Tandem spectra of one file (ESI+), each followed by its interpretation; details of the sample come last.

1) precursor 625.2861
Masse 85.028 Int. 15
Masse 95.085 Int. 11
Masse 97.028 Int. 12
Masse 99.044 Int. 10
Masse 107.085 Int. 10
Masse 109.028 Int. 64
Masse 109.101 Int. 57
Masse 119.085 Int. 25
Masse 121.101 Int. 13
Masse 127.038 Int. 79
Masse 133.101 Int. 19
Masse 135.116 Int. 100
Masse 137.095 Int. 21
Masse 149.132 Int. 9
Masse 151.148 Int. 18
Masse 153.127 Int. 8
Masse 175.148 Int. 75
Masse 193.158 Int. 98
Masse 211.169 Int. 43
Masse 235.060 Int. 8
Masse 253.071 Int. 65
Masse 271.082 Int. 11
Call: Fragments: 193.158 C13H21O+, 135.116 C10H15+. The ion is C31H45O13+. Estimated probability 0.91. RT = 569 s

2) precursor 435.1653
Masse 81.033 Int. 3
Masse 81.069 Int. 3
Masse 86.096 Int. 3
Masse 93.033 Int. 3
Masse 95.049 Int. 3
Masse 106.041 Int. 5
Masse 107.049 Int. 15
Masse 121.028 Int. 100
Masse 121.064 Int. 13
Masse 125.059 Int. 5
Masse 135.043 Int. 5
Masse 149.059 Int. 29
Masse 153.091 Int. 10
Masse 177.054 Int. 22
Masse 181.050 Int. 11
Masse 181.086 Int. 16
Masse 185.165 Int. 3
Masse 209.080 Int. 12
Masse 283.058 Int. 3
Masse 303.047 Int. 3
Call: The ion is C22H27O9+. Estimated probability 0.94. RT = 556 s.
Structure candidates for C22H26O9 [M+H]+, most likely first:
- Inflatin D, COc1cc(=O)oc2c1C(OC1OC(C)C(C)c3oc(=O)cc(OC)c31)OC(C)C2C 0.12
- none of these 0.88

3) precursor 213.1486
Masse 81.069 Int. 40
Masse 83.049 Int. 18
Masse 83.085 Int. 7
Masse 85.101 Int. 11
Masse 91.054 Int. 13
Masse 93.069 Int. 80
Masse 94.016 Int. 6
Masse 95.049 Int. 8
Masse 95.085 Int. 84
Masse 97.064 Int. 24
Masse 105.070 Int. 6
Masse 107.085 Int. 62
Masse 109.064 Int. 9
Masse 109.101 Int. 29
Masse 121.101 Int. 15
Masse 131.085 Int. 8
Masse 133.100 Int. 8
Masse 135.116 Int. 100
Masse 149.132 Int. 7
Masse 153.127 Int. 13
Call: Main product ions: 135.116 C10H15+, 95.085 C7H11+. The ion is C12H21O3+. Estimated probability 1.00. RT = 556 s

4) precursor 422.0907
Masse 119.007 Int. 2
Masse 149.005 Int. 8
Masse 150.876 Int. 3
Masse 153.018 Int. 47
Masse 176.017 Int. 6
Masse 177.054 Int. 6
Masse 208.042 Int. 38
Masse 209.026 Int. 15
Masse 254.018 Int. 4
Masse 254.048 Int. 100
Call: Fragment formulas: 254.048 C11H12NO4S+, 209.026 C10H9O3S+, 208.042 C10H10NO2S+, 153.018 C7H5O4+. Best ion formula, uncertain: C19H20NO8S+. Estimated probability 0.53. RT = 591 s

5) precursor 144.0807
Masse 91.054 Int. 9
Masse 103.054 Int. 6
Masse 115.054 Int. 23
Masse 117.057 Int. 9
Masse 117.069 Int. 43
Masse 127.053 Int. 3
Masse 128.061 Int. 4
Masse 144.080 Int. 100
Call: Fragments: 117.069 C9H9+, 115.054 C9H7+, 103.054 C8H7+, 91.054 C7H7+. The ion is C10H10N+. Estimated probability 1.00. RT = 558 s

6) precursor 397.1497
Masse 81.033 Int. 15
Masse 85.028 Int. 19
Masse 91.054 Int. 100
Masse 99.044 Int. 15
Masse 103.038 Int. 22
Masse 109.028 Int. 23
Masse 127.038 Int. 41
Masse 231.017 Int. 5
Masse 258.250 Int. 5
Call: Assigned ions: 127.038 C6H7O3+, 109.028 C6H5O2+, 91.054 C7H7+. The ion is C19H25O9+. Estimated probability 0.99. RT = 565 s.
Structure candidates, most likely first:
- CC(O)(CC(=O)O)CC(=O)OCC1OC(OCc2ccccc2)C(O)C(O)C1O as [M+H-H2O]+ 0.30
- CC(=O)OCC1OC(OCc2ccccc2)C(O)C(OC(C)=O)C1OC(C)=O as [M+H]+ 0.12
- none of these 0.58

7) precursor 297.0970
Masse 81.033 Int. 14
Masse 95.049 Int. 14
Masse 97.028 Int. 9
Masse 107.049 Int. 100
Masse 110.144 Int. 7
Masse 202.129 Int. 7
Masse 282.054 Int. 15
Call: Assigned ions: 107.049 C7H7O+, 97.028 C5H5O2+, 95.049 C6H7O+, 81.033 C5H5O+. The ion is C14H17O7+. Estimated probability 1.00. RT = 558 s

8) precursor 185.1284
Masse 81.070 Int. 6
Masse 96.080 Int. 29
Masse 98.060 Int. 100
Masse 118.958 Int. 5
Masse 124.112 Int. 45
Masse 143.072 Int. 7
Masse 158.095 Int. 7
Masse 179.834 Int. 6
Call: Peaks explained: 124.112 C8H14N+, 98.060 C5H8NO+, 96.080 C6H10N+. The ion is C9H17N2O2+. Estimated probability 0.99. RT = 559 s

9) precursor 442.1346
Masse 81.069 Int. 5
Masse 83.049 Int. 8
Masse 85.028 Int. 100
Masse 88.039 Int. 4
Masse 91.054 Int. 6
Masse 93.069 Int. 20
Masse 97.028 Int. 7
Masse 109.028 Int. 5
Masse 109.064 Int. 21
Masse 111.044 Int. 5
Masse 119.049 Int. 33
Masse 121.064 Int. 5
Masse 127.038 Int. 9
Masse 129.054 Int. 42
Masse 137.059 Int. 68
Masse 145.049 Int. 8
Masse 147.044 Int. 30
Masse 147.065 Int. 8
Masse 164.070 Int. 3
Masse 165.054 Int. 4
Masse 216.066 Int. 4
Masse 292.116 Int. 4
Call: Ion C19H24NO11+; neutral C19H20O11, RDBE 10; structure open. RT = 589 s

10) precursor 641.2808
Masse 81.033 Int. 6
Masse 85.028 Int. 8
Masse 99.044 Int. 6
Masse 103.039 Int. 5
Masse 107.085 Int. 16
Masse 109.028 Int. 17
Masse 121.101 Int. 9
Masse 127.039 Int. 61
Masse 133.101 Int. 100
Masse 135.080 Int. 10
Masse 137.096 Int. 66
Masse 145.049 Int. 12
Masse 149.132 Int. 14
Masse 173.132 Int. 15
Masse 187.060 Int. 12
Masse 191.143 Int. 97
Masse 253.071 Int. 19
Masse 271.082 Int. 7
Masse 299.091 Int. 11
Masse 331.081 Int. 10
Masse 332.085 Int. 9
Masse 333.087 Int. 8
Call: Peaks explained: 191.143 C13H19O+, 137.096 C9H13O+, 133.101 C10H13+, 127.039 C6H7O3+, 109.028 C6H5O2+, 107.085 C8H11+. The ion is C31H45O14+. Estimated probability 0.94. RT = 566 s

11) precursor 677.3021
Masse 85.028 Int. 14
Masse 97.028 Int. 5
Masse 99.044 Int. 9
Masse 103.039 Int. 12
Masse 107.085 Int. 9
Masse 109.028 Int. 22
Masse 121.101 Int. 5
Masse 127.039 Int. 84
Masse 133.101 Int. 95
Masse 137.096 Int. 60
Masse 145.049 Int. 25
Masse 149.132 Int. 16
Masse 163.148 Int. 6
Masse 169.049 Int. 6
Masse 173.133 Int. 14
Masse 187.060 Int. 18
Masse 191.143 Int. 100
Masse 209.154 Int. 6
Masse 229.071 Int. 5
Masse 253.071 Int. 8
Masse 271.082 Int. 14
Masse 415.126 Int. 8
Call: Ion C31H49O16+, likely [M+H]+ of C31H48O16; structure open. Estimated probability 0.95. RT = 566 s.
Structure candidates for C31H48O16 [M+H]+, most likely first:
- CC1=CC(=O)CC(C)(C)C1C=CC(C)OC1OC(COC(=O)CC(C)(O)CC(=O)O)C(O)C(O)C1OC1OC(CO)C(O)C(O)C1O (in silico) 0.11
- none of these 0.89

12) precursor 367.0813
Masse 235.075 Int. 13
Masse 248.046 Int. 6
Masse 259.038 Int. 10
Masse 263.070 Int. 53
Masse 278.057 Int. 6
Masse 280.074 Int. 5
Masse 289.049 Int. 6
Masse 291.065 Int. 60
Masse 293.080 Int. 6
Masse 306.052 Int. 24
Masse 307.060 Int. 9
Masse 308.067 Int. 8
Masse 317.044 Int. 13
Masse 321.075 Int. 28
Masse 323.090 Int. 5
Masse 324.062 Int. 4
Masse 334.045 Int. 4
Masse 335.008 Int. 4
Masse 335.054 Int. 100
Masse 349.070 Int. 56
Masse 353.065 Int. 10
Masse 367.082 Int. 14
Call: Peaks explained: 349.070 C20H13O6+, 335.054 C19H11O6+, 321.075 C19H13O5+, 291.065 C18H11O4+, 263.070 C17H11O3+, 235.075 C16H11O2+. Ion C20H15O7+, likely [M+H]+ of C20H14O7; structure open. Estimated probability 0.90. RT = 595 s

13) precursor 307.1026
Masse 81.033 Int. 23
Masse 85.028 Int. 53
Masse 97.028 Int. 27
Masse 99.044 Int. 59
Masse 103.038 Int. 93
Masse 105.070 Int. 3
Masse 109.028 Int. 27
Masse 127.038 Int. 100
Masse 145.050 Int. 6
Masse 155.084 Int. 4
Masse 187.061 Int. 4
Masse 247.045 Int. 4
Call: Fragment formulas: 127.038 C6H7O3+, 103.038 C4H7O3+, 99.044 C5H7O2+. The ion is C12H19O9+. Estimated probability 1.00. RT = 562 s

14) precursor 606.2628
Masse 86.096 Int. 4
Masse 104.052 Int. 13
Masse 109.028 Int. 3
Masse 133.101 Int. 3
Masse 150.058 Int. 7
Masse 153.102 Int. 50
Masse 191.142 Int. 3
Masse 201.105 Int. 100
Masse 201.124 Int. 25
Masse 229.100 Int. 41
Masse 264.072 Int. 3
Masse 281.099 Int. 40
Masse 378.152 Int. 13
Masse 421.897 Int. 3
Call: Ion C25H44N5O8S2+, likely [M+H]+ of C25H43N5O8S2; structure open. Estimated probability 0.99. RT = 565 s

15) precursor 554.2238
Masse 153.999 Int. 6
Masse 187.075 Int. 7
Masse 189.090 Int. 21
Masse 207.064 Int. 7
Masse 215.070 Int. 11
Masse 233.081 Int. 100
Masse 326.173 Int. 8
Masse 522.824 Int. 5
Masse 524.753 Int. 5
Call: Fragments: 326.173 C20H24NO3+, 233.081 C13H13O4+, 215.070 C13H11O3+, 189.090 C12H13O2+. Ion C26H36NO12+, likely [M+NH4]+ of C26H32O12; structure open. Class: Lignan glycosides. Estimated probability 0.97. RT = 554 s

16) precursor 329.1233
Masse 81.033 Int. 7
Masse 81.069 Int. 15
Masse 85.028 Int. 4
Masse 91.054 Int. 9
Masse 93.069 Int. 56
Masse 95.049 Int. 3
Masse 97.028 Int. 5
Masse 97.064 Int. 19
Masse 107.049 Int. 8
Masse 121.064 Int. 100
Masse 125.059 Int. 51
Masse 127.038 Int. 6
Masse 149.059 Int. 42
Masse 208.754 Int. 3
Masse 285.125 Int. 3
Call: The ion is C15H21O8+. Class: Prenol lipids. Estimated probability 1.00. RT = 588 s.
Structure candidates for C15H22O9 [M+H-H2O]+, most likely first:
- aucubin, OCC1=CC(O)C2C=COC(OC3OC(CO)C(O)C(O)C3O)C12 0.49
- none of these 0.51

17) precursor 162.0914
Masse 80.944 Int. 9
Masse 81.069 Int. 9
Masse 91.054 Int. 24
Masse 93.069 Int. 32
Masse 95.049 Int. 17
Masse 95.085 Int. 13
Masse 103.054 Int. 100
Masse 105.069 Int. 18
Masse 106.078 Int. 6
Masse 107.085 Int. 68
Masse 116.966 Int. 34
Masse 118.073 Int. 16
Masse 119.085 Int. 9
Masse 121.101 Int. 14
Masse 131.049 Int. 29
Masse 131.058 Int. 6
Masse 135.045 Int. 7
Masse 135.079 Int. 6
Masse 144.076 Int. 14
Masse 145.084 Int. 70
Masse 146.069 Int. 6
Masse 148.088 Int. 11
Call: The ion is C10H12NO+. Estimated probability 0.98. RT = 559 s

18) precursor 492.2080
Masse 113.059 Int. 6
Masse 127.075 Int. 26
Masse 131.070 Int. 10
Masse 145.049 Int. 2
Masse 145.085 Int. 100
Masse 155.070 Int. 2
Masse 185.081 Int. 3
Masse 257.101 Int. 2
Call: Fragments: 145.085 C7H13O3+, 131.070 C6H11O3+, 127.075 C7H11O2+, 113.059 C6H9O2+. Ion C21H34NO12+, likely [M+NH4]+ of C21H30O12; structure open. Estimated probability 0.93. RT = 594 s

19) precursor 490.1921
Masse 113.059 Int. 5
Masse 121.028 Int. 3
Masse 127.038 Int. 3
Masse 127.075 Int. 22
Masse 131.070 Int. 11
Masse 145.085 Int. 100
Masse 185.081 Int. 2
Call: Fragment formulas: 145.085 C7H13O3+, 131.070 C6H11O3+, 127.075 C7H11O2+, 113.059 C6H9O2+. Ion C21H32NO12+, likely [M+NH4]+ of C21H28O12; structure open. Estimated probability 0.89. RT = 590 s

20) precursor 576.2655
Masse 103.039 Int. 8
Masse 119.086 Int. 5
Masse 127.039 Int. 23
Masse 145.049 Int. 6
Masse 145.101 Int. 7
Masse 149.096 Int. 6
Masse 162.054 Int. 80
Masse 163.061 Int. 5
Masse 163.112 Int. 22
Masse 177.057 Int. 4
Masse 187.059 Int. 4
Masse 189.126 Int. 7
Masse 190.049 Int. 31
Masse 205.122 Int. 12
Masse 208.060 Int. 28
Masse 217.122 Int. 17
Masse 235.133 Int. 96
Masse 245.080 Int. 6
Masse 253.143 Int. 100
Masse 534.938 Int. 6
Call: Best ion formula, uncertain: C26H42NO13+. Estimated probability 0.79. RT = 583 s

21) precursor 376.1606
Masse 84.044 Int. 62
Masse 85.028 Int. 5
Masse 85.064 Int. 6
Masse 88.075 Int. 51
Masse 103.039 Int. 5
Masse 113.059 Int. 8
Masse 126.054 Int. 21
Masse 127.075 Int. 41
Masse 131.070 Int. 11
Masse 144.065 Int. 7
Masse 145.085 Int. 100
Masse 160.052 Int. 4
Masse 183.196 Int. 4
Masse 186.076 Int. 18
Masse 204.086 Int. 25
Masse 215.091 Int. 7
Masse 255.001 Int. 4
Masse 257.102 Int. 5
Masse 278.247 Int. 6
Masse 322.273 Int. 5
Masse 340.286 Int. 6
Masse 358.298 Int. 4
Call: Fragment formulas: 204.086 C8H14NO5+, 145.085 C7H13O3+, 127.075 C7H11O2+, 126.054 C6H8NO2+, 88.075 C4H10NO+, 84.044 C4H6NO+. Best ion formula, uncertain: C16H26NO9+. Estimated probability 0.63. RT = 590 s

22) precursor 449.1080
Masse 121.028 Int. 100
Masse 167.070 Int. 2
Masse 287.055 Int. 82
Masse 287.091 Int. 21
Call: The ion is C21H21O11+. Class: Flavonoids. Estimated probability 1.00. RT = 557 s

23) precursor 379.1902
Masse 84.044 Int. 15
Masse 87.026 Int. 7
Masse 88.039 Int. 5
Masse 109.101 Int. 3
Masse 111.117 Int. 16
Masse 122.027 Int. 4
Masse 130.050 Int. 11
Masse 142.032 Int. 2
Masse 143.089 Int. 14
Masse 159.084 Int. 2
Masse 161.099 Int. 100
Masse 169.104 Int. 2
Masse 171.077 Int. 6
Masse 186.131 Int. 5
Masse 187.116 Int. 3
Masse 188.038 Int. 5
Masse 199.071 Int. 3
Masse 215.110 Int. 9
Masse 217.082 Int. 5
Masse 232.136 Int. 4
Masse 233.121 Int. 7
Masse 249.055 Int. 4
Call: Assigned ions: 161.099 C8H17OS+, 111.117 C8H15+, 84.044 C4H6NO+. Ion C16H31N2O6S+, likely [M+H]+ of C16H30N2O6S; structure open. Class: Carboxylic acids and derivatives. Estimated probability 0.97. RT = 586 s

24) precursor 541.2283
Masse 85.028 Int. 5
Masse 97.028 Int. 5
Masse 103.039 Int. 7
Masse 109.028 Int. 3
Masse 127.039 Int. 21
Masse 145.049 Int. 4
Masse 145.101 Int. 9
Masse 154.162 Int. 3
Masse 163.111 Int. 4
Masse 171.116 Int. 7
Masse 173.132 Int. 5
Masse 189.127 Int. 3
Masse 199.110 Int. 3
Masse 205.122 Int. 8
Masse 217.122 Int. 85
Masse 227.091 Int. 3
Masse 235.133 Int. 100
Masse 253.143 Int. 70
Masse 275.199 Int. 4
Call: Peaks explained: 253.143 C14H21O4+, 235.133 C14H19O3+, 217.122 C14H17O2+, 205.122 C13H17O2+, 145.101 C11H13+, 127.039 C6H7O3+. The ion is C26H37O12+. Class: Saccharolipids. Estimated probability 1.00. RT = 582 s

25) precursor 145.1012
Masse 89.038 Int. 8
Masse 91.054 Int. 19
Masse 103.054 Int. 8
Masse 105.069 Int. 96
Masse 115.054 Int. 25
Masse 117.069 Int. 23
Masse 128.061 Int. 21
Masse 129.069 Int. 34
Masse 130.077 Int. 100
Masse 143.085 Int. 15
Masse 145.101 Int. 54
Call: The ion is C11H13+. Estimated probability 1.00. RT = 575 s

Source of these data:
Organism: Sorghum bicolor
MS platform: Orbitrap Fusion
Method: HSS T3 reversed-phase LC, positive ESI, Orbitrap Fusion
Strain: accession PI29
Material: root
Dataset: Sorghum Root Metabolomics
